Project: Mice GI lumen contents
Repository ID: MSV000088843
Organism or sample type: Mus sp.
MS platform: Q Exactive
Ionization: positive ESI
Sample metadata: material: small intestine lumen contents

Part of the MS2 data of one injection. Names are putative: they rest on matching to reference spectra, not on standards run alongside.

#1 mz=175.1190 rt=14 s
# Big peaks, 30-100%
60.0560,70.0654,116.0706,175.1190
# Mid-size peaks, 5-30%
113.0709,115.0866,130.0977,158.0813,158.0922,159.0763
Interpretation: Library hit: Arginine; C6H14N4O2; [M+H]+; N=C(N)NCCCC(N)C(=O)O.
Peaks:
175.1190 = C6H15N4O2+ (precursor)
158.0922 = C6H12N3O2+ (NH3 lost)
130.0977 = C5H12N3O+ (CH3NO lost)
116.0706 = C5H10NO2+ (piece *CCCC(N)C(=O)O)
115.0866 = C5H11N2O+ (CH4N2O lost)
113.0709 = C5H9N2O+ (CH6N2O lost)
70.0654 = C4H8N+

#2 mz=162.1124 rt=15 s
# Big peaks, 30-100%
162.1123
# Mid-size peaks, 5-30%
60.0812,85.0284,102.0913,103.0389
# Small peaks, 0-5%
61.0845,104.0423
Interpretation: Composition C7H16NO3+; not identified further. Confidence 1.00.
Peaks:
162.1123 = C7H16NO3+ (precursor)
103.0389 = C4H7O3+ (C3H9N lost)
102.0913 = C5H12NO+ (C2H4O2 lost)
85.0284 = C4H5O2+ (C3H11NO lost)
60.0812 = C3H10N+

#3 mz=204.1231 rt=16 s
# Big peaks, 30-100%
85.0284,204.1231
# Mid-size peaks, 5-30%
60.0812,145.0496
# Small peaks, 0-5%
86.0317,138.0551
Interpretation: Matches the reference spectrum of Acetylcarnitine. Formula C9H18NO4, ion [M]+, structure C[N+](C)(C)CC(CC(=O)O)OC(C)=O. Shorthand CAR 2:0. Stereochemistry is not determined.
Peaks:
204.1231 = C9H18NO4+ (precursor)
145.0496 = C6H9O4+ (piece *CC(CC(=O)O)OC(C)=O)
85.0284 = C4H5O2+ acylcarnitine marker
60.0812 = C3H10N+ protonated trimethylamine

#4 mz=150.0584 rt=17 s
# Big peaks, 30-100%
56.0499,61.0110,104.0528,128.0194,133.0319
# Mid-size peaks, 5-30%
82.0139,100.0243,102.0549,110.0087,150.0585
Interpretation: Putatively Methionine (C5H11NO2S, [M+H]+): CSCCC(N)C(=O)O.
Peaks:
150.0585 = C5H12NO2S+ (precursor)
133.0319 = C5H9O2S+ (NH3 lost)
104.0528 = C4H10NS+ (CH2O2 lost)
102.0549 = C4H8NO2+ (CH4S lost)
61.0110 = C2H5S+ (C3H7NO2 lost)
56.0499 = C3H6N+ (C2H6O2S lost)

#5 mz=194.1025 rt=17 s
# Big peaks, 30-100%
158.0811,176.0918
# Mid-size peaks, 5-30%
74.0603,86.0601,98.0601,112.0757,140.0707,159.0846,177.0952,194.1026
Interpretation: Likely formula C7H15NO5 ([M+H]+, ion C7H16NO5+). Confidence 0.99.
Possible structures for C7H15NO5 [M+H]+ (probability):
5-(ethylamino)oxane-2,3,4,6-tetrol, CCNC1C(O)OC(O)C(O)C1O 0.05
2-(ethylaminooxy)-3,4,5-trihydroxypentanal, CCNOC(C=O)C(O)C(O)CO 0.04
N-Methylglucosamine, CNC(C=O)C(O)C(O)C(O)CO 0.03
other 0.88
Peaks:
194.1026 = C7H16NO5+ (precursor)
176.0918 = C7H14NO4+ (H2O lost)
158.0811 = C7H12NO3+ (2 H2O lost)
140.0707 = C7H10NO2+ (3 H2O lost)
112.0757 = C6H10NO+ (CH6O4 lost)
98.0601 = C5H8NO+ (C2H8O4 lost)
86.0601 = C4H8NO+
74.0603 = C3H8NO+

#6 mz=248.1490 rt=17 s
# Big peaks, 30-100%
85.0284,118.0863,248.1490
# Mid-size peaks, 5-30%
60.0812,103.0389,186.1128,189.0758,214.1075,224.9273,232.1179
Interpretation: CAR 4:0;O, C11H21NO5, [M+H]+; acylcarnitine by its class-specific fragments.
Peaks:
248.1490 = C11H22NO5+ (precursor)
232.1179 = C10H18NO5+ (CH4 lost)
214.1075 = C10H16NO4+ (CH6O lost)
189.0758 = C8H13O5+ (C3H9N lost)
186.1128 = C9H16NO3+ (C2H6O2 lost)
118.0863 = C5H12NO2+
103.0389 = C4H7O3+
85.0284 = C4H5O2+
60.0812 = C3H10N+

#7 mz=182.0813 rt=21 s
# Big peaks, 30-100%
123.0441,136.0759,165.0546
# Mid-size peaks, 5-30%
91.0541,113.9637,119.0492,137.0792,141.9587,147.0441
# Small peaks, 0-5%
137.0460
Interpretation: Neutral formula C9H11NO3 ([M+H]+); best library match Tyrosine, SMILES NC(Cc1ccc(O)cc1)C(=O)O.
Peaks:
165.0546 = C9H9O3+ (NH3 lost)
147.0441 = C9H7O2+ (H2O + NH3 lost)
136.0759 = C8H10NO+ (CH2O2 lost)
123.0441 = C7H7O2+ (C2H5NO lost)
119.0492 = C8H7O+ (CH5NO2 lost)
91.0541 = C7H7+ (C2H5NO3 lost)

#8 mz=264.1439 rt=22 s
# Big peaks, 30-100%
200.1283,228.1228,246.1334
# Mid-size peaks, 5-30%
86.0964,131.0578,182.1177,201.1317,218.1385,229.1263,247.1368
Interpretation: Level 3: related to the [M+H]+ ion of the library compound, CC(C)CC(NC(C=O)C(O)C(O)C(O)CO)C(=O)O, with -CH2O (-30.0106 Da). (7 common, 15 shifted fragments) That gives C11H21NO6 ([M+H]+). Treat the relationship as a lead only.
Peaks:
246.1334 = C11H20NO5+ (H2O lost)
228.1228 = C11H18NO4+ (2 H2O lost)
218.1385 = C10H20NO4+ (CH2O2 lost)
200.1283 = C10H18NO3+ (CH2O2 + H2O lost)
182.1177 = C10H16NO2+ (CH6O4 lost)
86.0964 = C5H12N+

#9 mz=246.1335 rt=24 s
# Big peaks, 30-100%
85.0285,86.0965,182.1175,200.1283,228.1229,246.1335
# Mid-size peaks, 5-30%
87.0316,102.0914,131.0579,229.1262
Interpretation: acylcarnitine; CAR 4:1;O; C11H19NO5; [M+H]+. Possibly an in-source product of 8.
Peaks:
246.1335 = C11H20NO5+ (precursor)
228.1229 = C11H18NO4+ (H2O lost)
200.1283 = C10H18NO3+ (CH2O2 lost)
182.1175 = C10H16NO2+ (CH2O2 + H2O lost)
102.0914 = C5H12NO+
86.0965 = C5H12N+
85.0285 = C4H5O2+

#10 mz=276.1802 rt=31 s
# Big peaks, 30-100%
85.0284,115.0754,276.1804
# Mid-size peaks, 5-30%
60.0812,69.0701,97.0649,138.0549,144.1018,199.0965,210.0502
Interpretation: Lipid: CAR 6:0;O (C13H25NO5, [M+H]+). Only the carbons, unsaturation and extra oxygens of the chain are known.
Peaks:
276.1804 = C13H26NO5+ (precursor)
199.0965 = C10H15O4+ (C3H11NO lost)
144.1018 = C7H14NO2+
138.0549 = C7H8NO2+
115.0754 = C6H11O2+
97.0649 = C6H9O+
85.0284 = C4H5O2+
69.0701 = C5H9+
60.0812 = C3H10N+

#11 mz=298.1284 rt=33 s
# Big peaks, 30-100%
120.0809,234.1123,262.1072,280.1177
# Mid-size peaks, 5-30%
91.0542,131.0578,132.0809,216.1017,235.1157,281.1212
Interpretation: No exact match. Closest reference: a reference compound, O=CC(NC(Cc1ccccc1)C(=O)O)C(O)C(O)C(O)CO ([M+H]+ 328.1391), shifted by -30.0106 (-CH2O). 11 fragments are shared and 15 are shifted. Ion C14H20NO6+, neutral C14H19NO6. Treat the relationship as a lead only.
Peaks:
280.1177 = C14H18NO5+ (H2O lost)
262.1072 = C14H16NO4+ (2 H2O lost)
234.1123 = C13H16NO3+ (CH2O2 + H2O lost)
216.1017 = C13H14NO2+ (CH6O4 lost)
132.0809 = C9H10N+
120.0809 = C8H10N+
91.0542 = C7H7+

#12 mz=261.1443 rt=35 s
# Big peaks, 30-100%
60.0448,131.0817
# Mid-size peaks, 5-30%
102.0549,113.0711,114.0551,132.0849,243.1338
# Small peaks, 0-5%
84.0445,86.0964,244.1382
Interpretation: Likely formula C11H20N2O5 ([M+H]+, ion C11H21N2O5+). Class: Carboxylic acids and derivatives. Confidence 0.91.
Peaks:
243.1338 = C11H19N2O4+ (H2O lost)
131.0817 = C5H11N2O2+
114.0551 = C5H8NO2+
113.0711 = C5H9N2O+
102.0549 = C4H8NO2+
86.0964 = C5H12N+
84.0445 = C4H6NO+
60.0448 = C2H6NO+

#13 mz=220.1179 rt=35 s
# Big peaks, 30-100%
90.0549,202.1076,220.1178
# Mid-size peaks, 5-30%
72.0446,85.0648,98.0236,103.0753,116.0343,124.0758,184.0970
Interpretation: Neutral formula C9H17NO5 ([M+H]+); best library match pantothenic acid, SMILES CC(C)(CO)C(O)C(=O)NCCC(=O)O. Regioisomers cannot be ruled out by MS2.
Peaks:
220.1178 = C9H18NO5+ (precursor)
202.1076 = C9H16NO4+ (H2O lost)
184.0970 = C9H14NO3+ (2 H2O lost)
124.0758 = C7H10NO+ (C2H8O4 lost)
116.0343 = C4H6NO3+ (piece *C(=O)NCCC(=O)O)
103.0753 = C5H11O2+ (piece *C(O)C(C)(C)CO)
98.0236 = C4H4NO2+
90.0549 = C3H8NO2+
85.0648 = C5H9O+
72.0446 = C3H6NO+

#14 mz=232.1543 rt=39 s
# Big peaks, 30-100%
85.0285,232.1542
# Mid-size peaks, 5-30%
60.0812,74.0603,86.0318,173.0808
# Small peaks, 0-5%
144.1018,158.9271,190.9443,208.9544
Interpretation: [M+H]+ of CAR 4:0, C11H21NO4; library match, given at the level the spectrum supports. Branching and the place of the chain on the backbone are not determined.
Peaks:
232.1542 = C11H22NO4+ (precursor)
173.0808 = C8H13O4+ (C3H9N lost)
144.1018 = C7H14NO2+ (C4H8O2 lost)
85.0285 = C4H5O2+
60.0812 = C3H10N+

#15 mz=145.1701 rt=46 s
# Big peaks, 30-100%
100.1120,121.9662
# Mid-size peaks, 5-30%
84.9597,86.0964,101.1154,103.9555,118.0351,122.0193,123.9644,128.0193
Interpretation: Likely formula C8H20N2 ([M+H]+, ion C8H21N2+). Class: Organonitrogen compounds. Confidence 0.90.
Possible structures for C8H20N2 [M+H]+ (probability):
N,N'-diethylbutane-1,4-diamine, CCNCCCCNCC 0.27
other 0.73
Peaks:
100.1120 = C6H14N+ (C2H7N lost)
86.0964 = C5H12N+ (C3H9N lost)

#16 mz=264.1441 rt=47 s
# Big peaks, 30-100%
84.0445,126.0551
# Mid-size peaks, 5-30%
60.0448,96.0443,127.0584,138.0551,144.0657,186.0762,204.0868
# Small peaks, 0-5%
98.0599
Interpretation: Likely formula C11H21NO6 ([M+H]+, ion C11H22NO6+). Confidence 0.99.
Possible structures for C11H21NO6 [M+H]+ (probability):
CC(=O)NC1C(OC(C)C)OC(CO)C(O)C1O 0.25
CCCOC1OC(CO)C(O)C(O)C1NC(C)=O 0.09
other 0.66
Peaks:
204.0868 = C8H14NO5+ (C3H8O lost)
186.0762 = C8H12NO4+ (C3H10O2 lost)
144.0657 = C6H10NO3+
138.0551 = C7H8NO2+
126.0551 = C6H8NO2+
96.0443 = C5H6NO+
84.0445 = C4H6NO+
60.0448 = C2H6NO+

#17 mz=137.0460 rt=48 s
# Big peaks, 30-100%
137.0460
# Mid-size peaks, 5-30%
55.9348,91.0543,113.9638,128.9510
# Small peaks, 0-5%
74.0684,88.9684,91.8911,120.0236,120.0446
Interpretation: Unassigned.

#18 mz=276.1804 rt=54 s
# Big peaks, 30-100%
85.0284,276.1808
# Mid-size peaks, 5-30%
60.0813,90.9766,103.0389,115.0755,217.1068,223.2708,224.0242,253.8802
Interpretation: [M+H]+ of CAR 6:0;O, C13H25NO5 (rule-based lipid annotation).
Peaks:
276.1808 = C13H26NO5+ (precursor)
217.1068 = C10H17O5+ (C3H9N lost)
115.0755 = C6H11O2+
103.0389 = C4H7O3+
85.0284 = C4H5O2+
60.0813 = C3H10N+

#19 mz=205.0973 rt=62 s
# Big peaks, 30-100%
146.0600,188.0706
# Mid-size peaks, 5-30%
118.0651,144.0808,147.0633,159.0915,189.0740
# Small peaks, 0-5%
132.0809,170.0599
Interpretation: [M+H]+ of Tryptophan (C11H12N2O2); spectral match. NC(Cc1c[nH]c2ccccc12)C(=O)O Alternative with the same formula: O=C(O)CNCc1c[nH]c2ccccc12.
Peaks:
188.0706 = C11H10NO2+ (NH3 lost)
170.0599 = C11H8NO+ (H2O + NH3 lost)
159.0915 = C10H11N2+ (CH2O2 lost)
146.0600 = C9H8NO+ (C2H5NO lost)
144.0808 = C10H10N+ (CH3NO2 lost)
132.0809 = C9H10N+ (C2H3NO2 lost)
118.0651 = C8H8N+ (C3H5NO2 lost)

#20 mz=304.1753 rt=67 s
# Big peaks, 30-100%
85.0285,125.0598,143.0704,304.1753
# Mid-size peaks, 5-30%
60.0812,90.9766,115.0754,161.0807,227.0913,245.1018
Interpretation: Fragments are those of a acylcarnitine. Mass fits CAR 7:1;O2, C14H25NO6, as [M+H]+.
Peaks:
304.1753 = C14H26NO6+ (precursor)
245.1018 = C11H17O6+ (C3H9N lost)
227.0913 = C11H15O5+ (C3H11NO lost)
161.0807 = C7H13O4+
143.0704 = C7H11O3+
125.0598 = C7H9O2+
115.0754 = C6H11O2+
85.0285 = C4H5O2+
60.0812 = C3H10N+

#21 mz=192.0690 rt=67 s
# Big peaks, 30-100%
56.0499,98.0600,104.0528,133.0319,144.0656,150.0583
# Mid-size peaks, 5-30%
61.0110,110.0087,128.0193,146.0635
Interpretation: [M+H]+, C7H13NO3S, CSCCC(NC(C)=O)C(=O)O, N-acetyl-dl-methionine [level 2] Could also be CCCC(=O)NC(CS)C(=O)O.
Peaks:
150.0583 = C5H12NO2S+ (C2H2O lost)
146.0635 = C6H12NOS+ (CH2O2 lost)
144.0656 = C6H10NO3+ (CH4S lost)
133.0319 = C5H9O2S+ (C2H5NO lost)
104.0528 = C4H10NS+ (C3H4O3 lost)
98.0600 = C5H8NO+ (C2H6O2S lost)
61.0110 = C2H5S+
56.0499 = C3H6N+

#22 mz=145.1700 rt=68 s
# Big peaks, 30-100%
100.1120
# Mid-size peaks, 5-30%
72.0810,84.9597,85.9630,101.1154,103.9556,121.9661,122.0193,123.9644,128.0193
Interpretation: Likely formula C8H20N2 ([M+H]+, ion C8H21N2+). Confidence 0.90.
Possible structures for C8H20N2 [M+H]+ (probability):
N,N'-diethylbutane-1,4-diamine, CCNCCCCNCC 0.27
other 0.73
Peaks:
100.1120 = C6H14N+ (C2H7N lost)
72.0810 = C4H10N+ (C4H11N lost)

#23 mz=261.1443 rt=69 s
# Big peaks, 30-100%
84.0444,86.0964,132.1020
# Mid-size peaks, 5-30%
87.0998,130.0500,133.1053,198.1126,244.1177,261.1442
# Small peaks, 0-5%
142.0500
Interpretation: [M+H]+, C11H20N2O5, CC(C)CC(NC(=O)CCC(N)C(=O)O)C(=O)O, gamma-Glutamylleucine [level 2] Regioisomers cannot be ruled out by MS2.
Peaks:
261.1442 = C11H21N2O5+ (precursor)
244.1177 = C11H18NO5+ (NH3 lost)
198.1126 = C10H16NO3+ (CH5NO2 lost)
142.0500 = C6H8NO3+
132.1020 = C6H14NO2+
130.0500 = C5H8NO3+
86.0964 = C5H12N+
84.0444 = C4H6NO+

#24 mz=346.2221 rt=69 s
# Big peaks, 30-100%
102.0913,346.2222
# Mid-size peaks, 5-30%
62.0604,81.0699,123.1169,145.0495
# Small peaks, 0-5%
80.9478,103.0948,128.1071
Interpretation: Likely formula C17H31NO6 ([M+H]+, ion C17H32NO6+). Confidence 0.99.
Possible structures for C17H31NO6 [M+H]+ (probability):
CC1(C)CC(OC(=O)CCC(=O)OCCO)CC(C)(C)N1CCO (in silico) 0.16
CC1(C)CC(OCCOC(=O)CCC(=O)O)CC(C)(C)N1CCO (in silico) 0.05
other 0.79
Peaks:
346.2222 = C17H32NO6+ (precursor)
145.0495 = C6H9O4+
123.1169 = C9H15+
102.0913 = C5H12NO+
81.0699 = C6H9+
62.0604 = C2H8NO+

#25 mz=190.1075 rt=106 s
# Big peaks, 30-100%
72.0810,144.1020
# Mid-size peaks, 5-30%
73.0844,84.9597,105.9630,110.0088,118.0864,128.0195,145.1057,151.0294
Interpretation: Composition C8H16NO4+; not identified further. Confidence 1.00.
Peaks:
144.1020 = C7H14NO2+ (CH2O2 lost)
118.0864 = C5H12NO2+ (C3H4O2 lost)
72.0810 = C4H10N+

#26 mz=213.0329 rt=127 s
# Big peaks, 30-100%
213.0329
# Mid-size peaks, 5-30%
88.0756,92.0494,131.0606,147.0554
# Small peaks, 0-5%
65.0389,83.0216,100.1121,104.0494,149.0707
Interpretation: Likely formula C8H8N2O3S ([M+H]+, ion C8H9N2O3S+). Confidence 0.97.
Possible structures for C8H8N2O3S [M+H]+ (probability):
1-methylbenzimidazole-2-sulfonic acid, Cn1c(S(=O)(=O)O)nc2ccccc21 0.27
6-methyl-1H-benzimidazole-2-sulfonic acid, Cc1ccc2nc(S(=O)(=O)O)[nH]c2c1 0.12
other 0.61
Peaks:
213.0329 = C8H9N2O3S+ (precursor)
149.0707 = C8H9N2O+ (O2S lost)
147.0554 = C8H7N2O+ (H2O2S lost)
131.0606 = C8H7N2+ (H2O3S lost)
104.0494 = C7H6N+
92.0494 = C6H6N+
65.0389 = C5H5+

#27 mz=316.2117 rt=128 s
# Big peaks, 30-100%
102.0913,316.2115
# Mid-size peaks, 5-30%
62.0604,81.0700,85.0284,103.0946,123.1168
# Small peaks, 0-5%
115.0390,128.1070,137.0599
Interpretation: Likely formula C16H29NO5 ([M+H]+, ion C16H30NO5+). Class: Fatty Acyls. Confidence 0.91.
Possible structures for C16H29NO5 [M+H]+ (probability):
COC(=O)CCC(=O)OCCN1C(C)(C)CC(O)CC1(C)C 0.11
CC1(C)CC(OC(=O)CCCC(=O)O)CC(C)(C)N1CCO (in silico) 0.03
COC(=O)CCC(=O)OC1CC(C)(C)N(CCO)C(C)(C)C1 (in silico) 0.03
other 0.83
Peaks:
316.2115 = C16H30NO5+ (precursor)
123.1168 = C9H15+
102.0913 = C5H12NO+
85.0284 = C4H5O2+
81.0700 = C6H9+
62.0604 = C2H8NO+

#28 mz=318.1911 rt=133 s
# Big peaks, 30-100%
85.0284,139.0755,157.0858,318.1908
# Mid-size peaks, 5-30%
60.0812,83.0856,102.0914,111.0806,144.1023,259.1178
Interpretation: Fragments are those of a acylcarnitine. Mass fits CAR 8:1;O2, C15H27NO6, as [M+H]+. The places of the oxygens and of any double bond are not determined.
Peaks:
318.1908 = C15H28NO6+ (precursor)
259.1178 = C12H19O6+ (C3H9N lost)
157.0858 = C8H13O3+
144.1023 = C7H14NO2+
139.0755 = C8H11O2+
111.0806 = C7H11O+
102.0914 = C5H12NO+
85.0284 = C4H5O2+
83.0856 = C6H11+
60.0812 = C3H10N+

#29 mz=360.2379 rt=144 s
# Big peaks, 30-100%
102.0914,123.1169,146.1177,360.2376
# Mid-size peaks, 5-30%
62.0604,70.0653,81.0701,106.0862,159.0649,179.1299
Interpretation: Likely formula C18H33NO6 ([M+H]+, ion C18H34NO6+). Confidence 0.95.
Possible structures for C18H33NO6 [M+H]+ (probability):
COC(=O)CCC(=O)OC1CC(C)(C)N(OCC(C)(C)O)C(C)(C)C1 0.04
CC(C)(O)CON1C(C)(C)CC(OC(=O)CCCC(=O)O)CC1(C)C 0.03
CC1(C)CC(O)CC(C)(C)N1CCOCCOC(=O)CCCC(=O)O (in silico) 0.03
other 0.90
Peaks:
360.2376 = C18H34NO6+ (precursor)
159.0649 = C7H11O4+
146.1177 = C7H16NO2+
123.1169 = C9H15+
106.0862 = C4H12NO2+
102.0914 = C5H12NO+
81.0701 = C6H9+
70.0653 = C4H8N+
62.0604 = C2H8NO+

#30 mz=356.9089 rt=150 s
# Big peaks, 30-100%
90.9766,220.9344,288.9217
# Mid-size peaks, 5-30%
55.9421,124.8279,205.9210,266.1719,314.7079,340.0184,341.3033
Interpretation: Not annotated.

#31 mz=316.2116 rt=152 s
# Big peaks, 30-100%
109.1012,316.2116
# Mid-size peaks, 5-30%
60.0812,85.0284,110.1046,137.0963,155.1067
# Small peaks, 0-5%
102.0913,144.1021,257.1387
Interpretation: Composition C16H30NO5+; not identified further. Confidence 1.00.
Peaks:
316.2116 = C16H30NO5+ (precursor)
155.1067 = C9H15O2+
137.0963 = C9H13O+
109.1012 = C8H13+
85.0284 = C4H5O2+
60.0812 = C3H10N+

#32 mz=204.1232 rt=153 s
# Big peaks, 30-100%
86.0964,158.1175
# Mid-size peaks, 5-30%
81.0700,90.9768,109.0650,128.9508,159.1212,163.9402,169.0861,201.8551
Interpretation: Composition C9H18NO4+; not identified further. Class: Carboxylic acids and derivatives. Confidence 1.00.
Peaks:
169.0861 = C9H13O3+ (H2O + NH3 lost)
158.1175 = C8H16NO2+ (CH2O2 lost)
109.0650 = C7H9O+ (C2H9NO3 lost)
86.0964 = C5H12N+
81.0700 = C6H9+

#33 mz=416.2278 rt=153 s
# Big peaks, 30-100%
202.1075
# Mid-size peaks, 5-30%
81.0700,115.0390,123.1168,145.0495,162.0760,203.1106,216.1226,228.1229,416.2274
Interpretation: Likely formula C20H33NO8 ([M+H]+, ion C20H34NO8+). Confidence 0.93.
Possible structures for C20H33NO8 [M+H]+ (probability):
COC(=O)CCC(=O)OC1CC(C)(C)N(CCOC(=O)CCC(=O)O)C(C)(C)C1 (in silico) 0.21
other 0.79
Peaks:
416.2274 = C20H34NO8+ (precursor)
228.1229 = C11H18NO4+
216.1226 = C10H18NO4+
202.1075 = C9H16NO4+
162.0760 = C6H12NO4+
145.0495 = C6H9O4+
123.1168 = C9H15+
115.0390 = C5H7O3+
81.0700 = C6H9+

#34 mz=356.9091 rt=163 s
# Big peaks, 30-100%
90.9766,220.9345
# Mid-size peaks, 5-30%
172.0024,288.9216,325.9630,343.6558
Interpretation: No confident match or formula.

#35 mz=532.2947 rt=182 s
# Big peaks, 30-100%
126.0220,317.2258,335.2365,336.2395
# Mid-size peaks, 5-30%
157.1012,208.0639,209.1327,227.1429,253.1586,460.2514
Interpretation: Likely formula C26H45NO8S ([M+H]+, ion C26H46NO8S+). Confidence 0.96.
Possible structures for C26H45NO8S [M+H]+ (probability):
CC(CCC(=O)NCCS(=O)(=O)O)C1CCC2(O)C3C(O)CC4CC(O)CC(O)C4(C)C3CCC12C 0.04
CC(CCC(=O)NCCS(=O)(=O)O)C1CCC2C3C(O)C(O)C4CC(O)CCC4(C)C3CC(O)C12C (in silico) 0.03
CC(CCC(=O)NCCS(=O)(=O)O)C1CCC2C3C(O)CC4CC(O)CC(O)C4(C)C3CC(O)C12C (in silico) 0.03
other 0.90
Peaks:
460.2514 = C26H38NO4S+ (H8O4 lost)
335.2365 = C24H31O+
317.2258 = C24H29+
253.1586 = C18H21O+
227.1429 = C16H19O+
209.1327 = C16H17+
208.0639 = C7H14NO4S+
157.1012 = C12H13+
126.0220 = C2H8NO3S+

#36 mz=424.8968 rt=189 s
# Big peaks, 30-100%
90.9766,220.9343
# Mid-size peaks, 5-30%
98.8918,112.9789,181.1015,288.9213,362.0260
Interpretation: Unknown.

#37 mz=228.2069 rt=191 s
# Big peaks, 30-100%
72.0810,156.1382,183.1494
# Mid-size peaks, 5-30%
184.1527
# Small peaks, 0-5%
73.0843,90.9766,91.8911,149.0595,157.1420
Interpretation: Composition C12H26N3O+; not identified further. Confidence 0.92.
Peaks:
183.1494 = C10H19N2O+ (C2H7N lost)
156.1382 = C9H18NO+ (C3H8N2 lost)
72.0810 = C4H10N+

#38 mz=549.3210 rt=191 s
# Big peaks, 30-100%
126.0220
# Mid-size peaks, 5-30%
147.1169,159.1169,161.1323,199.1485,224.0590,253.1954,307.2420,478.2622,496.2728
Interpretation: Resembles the [M+NH4]+ spectrum of taurohyocholic acid (CC(CCC(=O)NCCS(=O)(=O)O)C1CCC2C3C(O)C(O)C4CC(O)CCC4(C)C3CCC12C, m/z 533.3255); the precursor differs by +O. (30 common, 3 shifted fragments) So [M+NH4]+ of C26H45NO8S. Treat the relationship as a lead only.
Peaks:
224.0590 = C7H14NO5S+
199.1485 = C15H19+
161.1323 = C12H17+
159.1169 = C12H15+
147.1169 = C11H15+
126.0220 = C2H8NO3S+
